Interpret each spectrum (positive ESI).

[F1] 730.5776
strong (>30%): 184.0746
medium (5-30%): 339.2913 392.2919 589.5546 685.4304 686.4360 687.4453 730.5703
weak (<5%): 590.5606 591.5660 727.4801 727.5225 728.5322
The ion is C41H81NO7P+. Class: Glycerophospholipids. Confidence 0.91. Retention 11.3 min.
Peak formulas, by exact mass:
  339.2913 C21H39O3+
  392.2919 C20H43NO4P+
  589.5546 C39H73O3+
  730.5703 C41H81NO7P+ (precursor)

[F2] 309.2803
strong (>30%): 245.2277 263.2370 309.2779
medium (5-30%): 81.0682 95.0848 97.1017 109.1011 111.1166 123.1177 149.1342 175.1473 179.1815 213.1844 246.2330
C20H37O2+; most likely C20H36O2 as [M+H]+. No structure assigned. Confidence 0.94. Retention 11.7 min.
Peak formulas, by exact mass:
  95.0848 C7H11+
  97.1017 C7H13+
  109.1011 C8H13+
  111.1166 C8H15+
  123.1177 C9H15+
  149.1342 C11H17+
  179.1815 C13H23+
  213.1844 C13H25O2+
  245.2277 C18H29+
  263.2370 C18H31O+
  309.2779 C20H37O2+ (precursor)

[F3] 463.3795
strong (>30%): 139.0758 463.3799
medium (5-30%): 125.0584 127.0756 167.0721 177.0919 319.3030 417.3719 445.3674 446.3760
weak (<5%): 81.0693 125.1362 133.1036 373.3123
Tentative composition C29H51O4+. Confidence 0.88. Retention 11.9 min.
Peak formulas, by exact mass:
  81.0693 C6H9+
  127.0756 C7H11O2+
  139.0758 C8H11O2+
  167.0721 C9H11O3+
  177.0919 C11H13O2+
  319.3030 C22H39O+
  373.3123 C25H41O2+
  417.3719 C28H49O2+
  445.3674 C29H49O3+
  463.3799 C29H51O4+ (precursor)

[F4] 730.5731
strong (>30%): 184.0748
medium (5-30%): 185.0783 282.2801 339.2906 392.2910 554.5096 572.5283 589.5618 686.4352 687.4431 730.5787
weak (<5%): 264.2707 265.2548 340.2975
The ion is C41H81NO7P+. Confidence 0.91. Retention 11.9 min.
Peak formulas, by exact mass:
  264.2707 C18H34N+
  265.2548 C18H33O+
  282.2801 C18H36NO+
  339.2906 C21H39O3+
  392.2910 C20H43NO4P+
  589.5618 C39H73O3+
  730.5787 C41H81NO7P+ (precursor)

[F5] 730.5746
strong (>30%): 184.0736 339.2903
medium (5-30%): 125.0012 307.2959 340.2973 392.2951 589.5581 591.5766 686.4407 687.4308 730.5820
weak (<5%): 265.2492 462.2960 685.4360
The ion is C41H81NO7P+. Confidence 1.00. Retention 12.2 min.
Peak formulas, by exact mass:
  125.0012 C2H6O4P+
  184.0736 C5H15NO4P+
  339.2903 C21H39O3+
  462.2960 C23H45NO6P+
  589.5581 C39H73O3+
  591.5766 C39H75O3+
  730.5820 C41H81NO7P+ (precursor)

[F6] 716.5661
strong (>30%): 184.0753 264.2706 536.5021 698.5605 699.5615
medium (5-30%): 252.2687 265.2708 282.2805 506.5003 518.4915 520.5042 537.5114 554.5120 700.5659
C40H77NO9, [M+H]+: HexCer 34:1;O3 or an isomer (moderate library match). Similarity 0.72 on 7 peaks. Retention 12.3 min.
Peak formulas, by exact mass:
  184.0753 C12H10NO+
  252.2687 C17H34N+
  264.2706 C18H34N+
  282.2805 C18H36NO+
  518.4915 C34H64NO2+
  698.5605 C40H76NO8+

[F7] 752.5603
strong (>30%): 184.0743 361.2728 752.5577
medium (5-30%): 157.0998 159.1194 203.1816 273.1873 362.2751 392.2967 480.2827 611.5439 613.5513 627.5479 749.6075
The ion is C41H80NNaO7P+. Class: Glycerophospholipids. This ion alone may not settle the call. Confidence 0.98. Retention 12.3 min.
Peak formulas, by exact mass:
  203.1816 C15H23+
  273.1873 C18H25O2+
  480.2827 C24H44NNaO5P+
  611.5439 C39H72NaO3+
  752.5577 C41H80NNaO7P+ (precursor)

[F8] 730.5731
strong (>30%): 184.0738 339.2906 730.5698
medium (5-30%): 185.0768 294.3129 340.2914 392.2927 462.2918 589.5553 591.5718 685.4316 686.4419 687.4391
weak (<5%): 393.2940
The ion is C41H81NO7P+. Class: Glycerophospholipids. Confidence 1.00. Retention 12.3 min.
Peak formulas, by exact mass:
  184.0738 C5H15NO4P+
  339.2906 C21H39O3+
  589.5553 C39H73O3+
  591.5718 C39H75O3+

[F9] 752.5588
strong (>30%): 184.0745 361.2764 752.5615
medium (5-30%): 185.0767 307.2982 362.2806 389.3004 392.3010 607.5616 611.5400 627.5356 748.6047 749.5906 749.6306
The ion is C41H80NNaO7P+. This ion alone may not settle the call. Confidence 0.96. Retention 12.3 min.
Peak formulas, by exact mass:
  361.2764 C23H37O3+
  611.5400 C39H72NaO3+
  627.5356 C39H72NaO4+
  752.5615 C41H80NNaO7P+ (precursor)

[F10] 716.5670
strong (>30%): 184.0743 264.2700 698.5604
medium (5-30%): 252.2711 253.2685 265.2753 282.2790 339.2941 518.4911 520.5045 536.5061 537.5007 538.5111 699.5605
[M+H]+ of C40H77NO9. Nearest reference: HexCer 34:1;O3; the fit is partial. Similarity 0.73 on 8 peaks. Retention 12.4 min.
Peak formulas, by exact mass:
  252.2711 C17H34N+
  264.2700 C18H34N+
  282.2790 C18H36NO+
  518.4911 C34H64NO2+
  536.5061 C34H66NO3+

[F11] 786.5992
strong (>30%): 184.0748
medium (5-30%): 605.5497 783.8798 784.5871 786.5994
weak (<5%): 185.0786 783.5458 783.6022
[M+H]+ of PC 36:2, C44H84NO8P (rule-based lipid annotation). Sum composition; the individual chains are not resolved. Retention 12.4 min.
Peak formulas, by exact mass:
  605.5497 C39H73O4+
  786.5994 C44H85NO8P+ (precursor)

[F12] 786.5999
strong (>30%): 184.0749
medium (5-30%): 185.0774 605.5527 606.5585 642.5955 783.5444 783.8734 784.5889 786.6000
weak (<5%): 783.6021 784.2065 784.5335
Fragments are those of a phosphatidylcholine. Mass fits PC 36:2, C44H84NO8P, as [M+H]+. Retention 12.5 min.
Peak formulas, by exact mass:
  605.5527 C39H73O4+
  642.5955 C39H81NO3P+
  786.6000 C44H85NO8P+ (precursor)

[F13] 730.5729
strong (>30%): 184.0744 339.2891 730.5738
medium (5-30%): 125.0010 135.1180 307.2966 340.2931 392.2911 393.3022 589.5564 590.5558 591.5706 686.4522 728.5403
The ion is C41H81NO7P+. Class: Glycerophospholipids. Confidence 1.00. Retention 12.5 min.
Peak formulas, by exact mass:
  125.0010 C2H6O4P+
  135.1180 C10H15+
  184.0744 C5H15NO4P+
  339.2891 C21H39O3+
  392.2911 C20H43NO4P+
  393.3022 C24H41O4+
  589.5564 C39H73O3+
  590.5558 C38H72NO3+
  591.5706 C39H75O3+
  730.5738 C41H81NO7P+ (precursor)

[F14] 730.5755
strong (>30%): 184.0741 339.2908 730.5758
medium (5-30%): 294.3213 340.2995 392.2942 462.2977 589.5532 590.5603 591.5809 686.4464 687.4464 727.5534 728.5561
The ion is C41H81NO7P+. Confidence 0.97. Retention 12.5 min.
Peak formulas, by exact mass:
  184.0741 C5H15NO4P+
  339.2908 C21H39O3+
  340.2995 C24H38N+
  462.2977 C23H45NO6P+
  589.5532 C39H73O3+
  590.5603 C35H77NO3P+
  730.5758 C41H81NO7P+ (precursor)

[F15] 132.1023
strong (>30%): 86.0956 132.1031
C6H14NO2+; most likely C6H13NO2 as [M+H]+. No structure assigned. Class: Carboxylic acids and derivatives. Confidence 0.97. Retention 12.7 min.
Peak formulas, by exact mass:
  86.0956 C5H12N+
  132.1031 C6H14NO2+ (precursor)
Candidates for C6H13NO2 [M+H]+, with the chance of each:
  Isoleucine, CCC(C)C(N)C(=O)O (0.26)
  Leucine, CC(C)CC(N)C(=O)O (0.06)
  other (0.68)

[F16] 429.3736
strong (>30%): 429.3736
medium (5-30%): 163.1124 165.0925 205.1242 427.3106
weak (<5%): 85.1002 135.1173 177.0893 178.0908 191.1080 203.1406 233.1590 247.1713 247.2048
The ion is C29H49O2+. Confidence 0.96. Retention 12.7 min.
Peak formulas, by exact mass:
  85.1002 C6H13+
  135.1173 C10H15+
  163.1124 C11H15O+
  165.0925 C10H13O2+
  191.1080 C12H15O2+
  205.1242 C13H17O2+
  247.1713 C16H23O2+
  247.2048 C17H27O+
  429.3736 C29H49O2+ (precursor)

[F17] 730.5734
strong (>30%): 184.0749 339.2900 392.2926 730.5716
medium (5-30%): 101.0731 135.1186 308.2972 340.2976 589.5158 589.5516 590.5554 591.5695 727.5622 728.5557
The ion is C41H81NO7P+. Confidence 1.00. Retention 12.8 min.
Peak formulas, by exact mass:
  135.1186 C10H15+
  308.2972 C20H38NO+
  339.2900 C21H39O3+
  730.5716 C41H81NO7P+ (precursor)

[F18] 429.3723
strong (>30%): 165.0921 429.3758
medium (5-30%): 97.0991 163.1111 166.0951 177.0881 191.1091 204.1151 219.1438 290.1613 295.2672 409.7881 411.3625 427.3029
The ion is C29H49O2+. Confidence 0.96. Retention 12.8 min.
Peak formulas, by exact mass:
  163.1111 C11H15O+
  165.0921 C10H13O2+
  411.3625 C29H47O+
  429.3758 C29H49O2+ (precursor)

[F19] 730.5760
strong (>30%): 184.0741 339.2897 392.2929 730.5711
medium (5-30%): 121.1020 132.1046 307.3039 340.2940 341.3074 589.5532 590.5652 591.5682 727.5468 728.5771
The ion is C41H81NO7P+. Confidence 0.98. Retention 12.8 min.
Peak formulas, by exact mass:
  121.1020 C9H13+
  184.0741 C5H15NO4P+
  339.2897 C21H39O3+
  341.3074 C21H41O3+
  589.5532 C39H73O3+
  590.5652 C35H77NO3P+
  730.5711 C41H81NO7P+ (precursor)

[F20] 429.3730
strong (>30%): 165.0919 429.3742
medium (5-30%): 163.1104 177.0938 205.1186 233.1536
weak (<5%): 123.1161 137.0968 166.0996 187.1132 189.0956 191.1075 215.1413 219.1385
The ion is C29H49O2+. Confidence 0.99. Retention 12.9 min.
Peak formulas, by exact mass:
  123.1161 C9H15+
  137.0968 C9H13O+
  165.0919 C10H13O2+
  187.1132 C13H15O+
  191.1075 C12H15O2+
  219.1385 C14H19O2+
  233.1536 C15H21O2+
  429.3742 C29H49O2+ (precursor)
Candidates, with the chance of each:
  Cc1c(C)c2c(c(C)c1O)C=CC(C)(CCCC(C)CCCC(C)CCCC(C)C)O2 as [M+H]+ (0.12)
  Tocopherylquinone, CC1=C(C)C(=O)C(CCC(C)(O)CCCC(C)CCCC(C)CCCC(C)C)=C(C)C1=O as [M+H-H2O]+ (0.09)
  Cc1c(C)c2c(c(C)c1O)CCC(C)(CCCC(C)CCCC(C)CCCC(C)(C)O)O2 as [M+H-H2O]+ (0.04)
  13-hydroxy-alpha-tocopherol, Cc1c(C)c2c(c(C)c1O)CCC(C)(CCCC(C)CCCC(C)CCCC(C)CO)O2 as [M+H-H2O]+ (0.03)
  other (0.72)

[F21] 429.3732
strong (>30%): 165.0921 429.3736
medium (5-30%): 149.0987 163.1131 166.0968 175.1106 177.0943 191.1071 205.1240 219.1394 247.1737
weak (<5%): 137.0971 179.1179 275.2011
The ion is C29H49O2+. Confidence 0.96. Retention 13.0 min.
Peak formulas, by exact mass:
  137.0971 C9H13O+
  163.1131 C11H15O+
  165.0921 C10H13O2+
  175.1106 C12H15O+
  191.1071 C12H15O2+
  205.1240 C13H17O2+
  219.1394 C14H19O2+
  275.2011 C18H27O2+
  429.3736 C29H49O2+ (precursor)
Candidates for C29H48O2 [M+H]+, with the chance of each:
  C=C(C)CCCC(C)CCCC(C)CCCC1(C)CCc2c(C)c(O)c(C)c(C)c2O1 (0.30)
  C=C(C)C(CCC(C)CCCC(C)C)CCC1(C)CCc2c(C)c(O)c(C)c(C)c2O1 (0.03)
  other (0.67)

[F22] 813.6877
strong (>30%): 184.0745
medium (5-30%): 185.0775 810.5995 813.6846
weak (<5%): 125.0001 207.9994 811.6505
SM 42:2;O2, C47H93N2O6P, [M+H]+; sphingomyelin by its class-specific fragments. Retention 13.0 min.
Peak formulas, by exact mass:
  207.9994 C5H7NO6P+
  813.6846 C47H94N2O6P+ (precursor)

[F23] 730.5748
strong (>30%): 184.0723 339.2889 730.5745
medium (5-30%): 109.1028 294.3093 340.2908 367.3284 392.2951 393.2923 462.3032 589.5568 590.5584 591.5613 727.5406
The ion is C41H81NO7P+. Class: Glycerophospholipids. Confidence 0.97. Retention 13.0 min.
Peak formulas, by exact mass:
  109.1028 C8H13+
  184.0723 C5H15NO4P+
  339.2889 C21H39O3+
  462.3032 C23H45NO6P+
  589.5568 C39H73O3+
  730.5745 C41H81NO7P+ (precursor)

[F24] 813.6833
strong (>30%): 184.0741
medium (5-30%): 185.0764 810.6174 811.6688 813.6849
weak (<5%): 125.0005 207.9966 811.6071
SM 42:2;O2, C47H93N2O6P, [M+H]+; sphingomyelin by its class-specific fragments. Only the total of carbons and double bonds is known. Retention 13.0 min.
Peak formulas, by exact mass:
  125.0005 C2H6O4P+
  184.0741 C5H15NO4P+
  813.6849 C47H94N2O6P+ (precursor)

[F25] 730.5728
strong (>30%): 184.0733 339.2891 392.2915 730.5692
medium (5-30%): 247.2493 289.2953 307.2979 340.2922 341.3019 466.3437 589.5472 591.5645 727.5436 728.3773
The ion is C41H81NO7P+. Confidence 0.93. Retention 13.1 min.
Peak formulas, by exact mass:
  184.0733 C5H15NO4P+
  307.2979 C21H39O+
  339.2891 C21H39O3+
  392.2915 C20H43NO4P+
  730.5692 C41H81NO7P+ (precursor)

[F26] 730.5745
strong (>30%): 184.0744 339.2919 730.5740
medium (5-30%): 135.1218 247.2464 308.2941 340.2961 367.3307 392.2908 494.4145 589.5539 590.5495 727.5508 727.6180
The ion is C41H81NO7P+. Class: Glycerophospholipids. Confidence 0.96. Retention 13.1 min.
Peak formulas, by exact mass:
  184.0744 C5H15NO4P+
  308.2941 C20H38NO+
  339.2919 C21H39O3+
  392.2908 C20H43NO4P+
  589.5539 C39H73O3+
  730.5740 C41H81NO7P+ (precursor)

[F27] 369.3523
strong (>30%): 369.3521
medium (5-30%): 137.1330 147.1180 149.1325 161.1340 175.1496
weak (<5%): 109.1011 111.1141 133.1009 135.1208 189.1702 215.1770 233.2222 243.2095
The ion is C27H45+. Confidence 0.99. Retention 13.2 min.
Peak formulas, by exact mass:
  109.1011 C8H13+
  133.1009 C10H13+
  137.1330 C10H17+
  147.1180 C11H15+
  149.1325 C11H17+
  161.1340 C12H17+
  175.1496 C13H19+
  243.2095 C18H27+
  369.3521 C27H45+ (precursor)

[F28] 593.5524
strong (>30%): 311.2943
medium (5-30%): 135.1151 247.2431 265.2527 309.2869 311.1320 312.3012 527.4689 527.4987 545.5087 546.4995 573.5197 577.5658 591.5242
The ion is C38H73O4+. Confidence 0.90. Retention 13.2 min.
Peak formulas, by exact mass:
  247.2431 C18H31+
  265.2527 C18H33O+
  311.2943 C20H39O2+

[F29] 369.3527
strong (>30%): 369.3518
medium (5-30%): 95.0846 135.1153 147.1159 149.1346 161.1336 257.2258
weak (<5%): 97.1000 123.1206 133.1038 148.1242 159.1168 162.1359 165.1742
The ion is C27H45+. Confidence 0.97. Retention 13.3 min.
Peak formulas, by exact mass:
  95.0846 C7H11+
  97.1000 C7H13+
  147.1159 C11H15+
  159.1168 C12H15+
  161.1336 C12H17+
  257.2258 C19H29+
  369.3518 C27H45+ (precursor)
Candidates, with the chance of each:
  Cholesterol, CC(C)CCCC(C)C1CCC2C3CC=C4CC(O)CCC4(C)C3CCC12C as [M+H-H2O]+ (0.10)
  CC(C)CCCC(C)C1CCC2C3CC(O)C4=CCCCC4(C)C3CCC12C as [M+H-H2O]+ (0.06)
  CC(C)CCCC(C)C1CCC2C3C(CCC12C)C1(C)CCC(O)CC12CC32 as [M+H-H2O]+ (0.04)
  CC(C)=CCCC(C)C1CCC2C3CC=C4CCCCC4(C)C3CCC12C as [M+H]+ (0.03)
  other (0.77)

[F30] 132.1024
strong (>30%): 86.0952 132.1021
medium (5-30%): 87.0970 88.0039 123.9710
C6H14NO2+; most likely C6H13NO2 as [M+H]+. No structure assigned. Confidence 0.98. Retention 13.9 min.
Peak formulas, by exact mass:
  86.0952 C5H12N+
  132.1021 C6H14NO2+ (precursor)
Candidates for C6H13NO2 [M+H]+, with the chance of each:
  Leucine, CC(C)CC(N)C(=O)O (0.30)
  other (0.70)

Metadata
Species: Mus musculus
Mass spectrometer: maXis
Preparation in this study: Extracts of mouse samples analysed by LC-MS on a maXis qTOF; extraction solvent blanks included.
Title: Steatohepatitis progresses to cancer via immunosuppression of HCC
Tags: HCC, NAFLD, NASH
MassIVE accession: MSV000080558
